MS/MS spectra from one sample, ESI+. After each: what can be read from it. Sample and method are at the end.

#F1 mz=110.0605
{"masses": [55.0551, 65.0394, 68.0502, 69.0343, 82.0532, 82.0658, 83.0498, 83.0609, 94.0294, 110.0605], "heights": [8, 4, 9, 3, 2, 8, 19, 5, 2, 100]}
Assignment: Composition C6H8NO+; not identified further. Retention 229 s.
Annotated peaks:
- 110.0605 C6H8NO+ (precursor)
- 94.0294 C5H4NO+ (CH4 lost)
- 83.0498 C5H7O+ (HCN lost)
- 82.0658 C5H8N+ (CO lost)
- 69.0343 C4H5O+ (C2H3N lost)
- 68.0502 C4H6N+ (C2H2O lost)
- 65.0394 C5H5+ (CH3NO lost)
- 55.0551 C4H7+ (C2HNO lost)

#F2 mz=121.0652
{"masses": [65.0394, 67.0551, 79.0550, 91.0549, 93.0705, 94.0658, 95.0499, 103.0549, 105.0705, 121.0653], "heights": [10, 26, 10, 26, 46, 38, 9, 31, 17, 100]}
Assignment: Composition C8H9O+; not identified further. Retention 197 s.
Annotated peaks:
- 121.0653 C8H9O+ (precursor)
- 103.0549 C8H7+ (H2O lost)
- 95.0499 C6H7O+ (C2H2 lost)
- 93.0705 C7H9+ (CO lost)
- 91.0549 C7H7+ (CH2O lost)
- 79.0550 C6H7+ (C2H2O lost)
- 67.0551 C5H7+ (C3H2O lost)
- 65.0394 C5H5+ (C3H4O lost)

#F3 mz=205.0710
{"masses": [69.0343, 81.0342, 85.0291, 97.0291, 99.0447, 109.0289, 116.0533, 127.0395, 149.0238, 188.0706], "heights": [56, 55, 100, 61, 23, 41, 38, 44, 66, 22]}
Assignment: Composition C8H13O6+; not identified further. Retention 214 s.
Annotated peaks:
- 127.0395 C6H7O3+ (C2H6O3 lost)
- 109.0289 C6H5O2+ (C2H8O4 lost)
- 99.0447 C5H7O2+
- 97.0291 C5H5O2+
- 85.0291 C4H5O2+
- 81.0342 C5H5O+
- 69.0343 C4H5O+

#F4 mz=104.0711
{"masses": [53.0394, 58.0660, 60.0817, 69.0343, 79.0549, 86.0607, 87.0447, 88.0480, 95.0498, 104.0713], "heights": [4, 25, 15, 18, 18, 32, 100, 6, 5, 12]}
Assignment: C4H10NO2+; most likely C4H9NO2 as [M+H]+. No structure assigned. Retention 217 s.
Candidates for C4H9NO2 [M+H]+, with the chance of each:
- 13% gamma-Aminobutyric acid, NCCCC(=O)O
- 87% not listed
Annotated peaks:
- 104.0713 C4H10NO2+ (precursor)
- 87.0447 C4H7O2+ (NH3 lost)
- 86.0607 C4H8NO+ (H2O lost)
- 69.0343 C4H5O+ (H2O + NH3 lost)
- 60.0817 C3H10N+ (CO2 lost)
- 58.0660 C3H8N+ (CH2O2 lost)

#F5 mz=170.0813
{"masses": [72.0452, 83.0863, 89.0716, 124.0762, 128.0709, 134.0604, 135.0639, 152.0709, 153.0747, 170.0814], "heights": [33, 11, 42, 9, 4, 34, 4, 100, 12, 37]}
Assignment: C8H12NO3+; most likely C8H11NO3 as [M+H]+. No structure assigned. Retention 214 s.
Candidates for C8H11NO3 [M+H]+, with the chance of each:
- 17% pyridoxine, Cc1ncc(CO)c(CO)c1O
- 83% not listed
Annotated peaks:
- 170.0814 C8H12NO3+ (precursor)
- 152.0709 C8H10NO2+ (H2O lost)
- 134.0604 C8H8NO+ (2 H2O lost)
- 128.0709 C6H10NO2+ (C2H2O lost)
- 124.0762 C7H10NO+ (CH2O2 lost)
- 83.0863 C6H11+ (C2HNO3 lost)
- 72.0452 C3H6NO+ (C5H6O2 lost)

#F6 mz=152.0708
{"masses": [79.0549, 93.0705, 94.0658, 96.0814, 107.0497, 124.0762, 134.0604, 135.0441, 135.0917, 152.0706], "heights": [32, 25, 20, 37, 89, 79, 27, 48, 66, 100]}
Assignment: Composition C8H10NO2+; not identified further. Retention 206 s.
Annotated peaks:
- 152.0706 C8H10NO2+ (precursor)
- 135.0441 C8H7O2+ (NH3 lost)
- 134.0604 C8H8NO+ (H2O lost)
- 124.0762 C7H10NO+ (CO lost)
- 107.0497 C7H7O+ (CH3NO lost)
- 96.0814 C6H10N+ (C2O2 lost)
- 94.0658 C6H8N+ (C2H2O2 lost)
- 93.0705 C7H9+ (CHNO2 lost)
- 79.0549 C6H7+ (C2H3NO2 lost)

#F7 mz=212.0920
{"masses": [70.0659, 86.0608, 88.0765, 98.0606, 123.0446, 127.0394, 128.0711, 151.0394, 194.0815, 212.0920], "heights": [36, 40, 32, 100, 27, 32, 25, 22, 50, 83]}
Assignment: Composition C10H14NO4+; not identified further. Retention 226 s.
Annotated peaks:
- 212.0920 C10H14NO4+ (precursor)
- 194.0815 C10H12NO3+ (H2O lost)
- 151.0394 C8H7O3+ (C2H7NO lost)
- 128.0711 C6H10NO2+ (C4H4O2 lost)
- 127.0394 C6H7O3+ (C4H7NO lost)
- 123.0446 C7H7O2+ (C3H7NO2 lost)
- 98.0606 C5H8NO+
- 88.0765 C4H10NO+
- 86.0608 C4H8NO+
- 70.0659 C4H8N+

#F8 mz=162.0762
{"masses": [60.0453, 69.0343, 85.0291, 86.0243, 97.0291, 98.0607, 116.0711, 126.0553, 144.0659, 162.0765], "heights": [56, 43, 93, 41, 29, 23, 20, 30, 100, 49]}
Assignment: Composition C6H12NO4+; not identified further. Retention 228 s.
Candidates, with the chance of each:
- 11% 2-amino-3,4,5,6-tetrahydroxyhexanal, NC(C=O)C(O)C(O)C(O)CO as [M+H-H2O]+
- 5% Glucosamine, NC1C(O)OC(CO)C(O)C1O as [M+H-H2O]+
- 3% 3-amino-2,3-dideoxy-scyllo-inosose, NC1CC(=O)C(O)C(O)C1O as [M+H]+
- 81% not listed
Annotated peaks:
- 162.0765 C6H12NO4+ (precursor)
- 144.0659 C6H10NO3+ (H2O lost)
- 126.0553 C6H8NO2+ (2 H2O lost)
- 116.0711 C5H10NO2+ (CH2O2 lost)
- 98.0607 C5H8NO+ (CH2O2 + H2O lost)
- 97.0291 C5H5O2+ (CH7NO2 lost)
- 86.0243 C3H4NO2+ (C3H8O2 lost)
- 85.0291 C4H5O2+ (C2H7NO2 lost)
- 69.0343 C4H5O+ (C2H7NO3 lost)
- 60.0453 C2H6NO+

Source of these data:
Organism or sample type: Cyrtopodium glutiniferum
MS platform: Q Exactive Plus
Preparation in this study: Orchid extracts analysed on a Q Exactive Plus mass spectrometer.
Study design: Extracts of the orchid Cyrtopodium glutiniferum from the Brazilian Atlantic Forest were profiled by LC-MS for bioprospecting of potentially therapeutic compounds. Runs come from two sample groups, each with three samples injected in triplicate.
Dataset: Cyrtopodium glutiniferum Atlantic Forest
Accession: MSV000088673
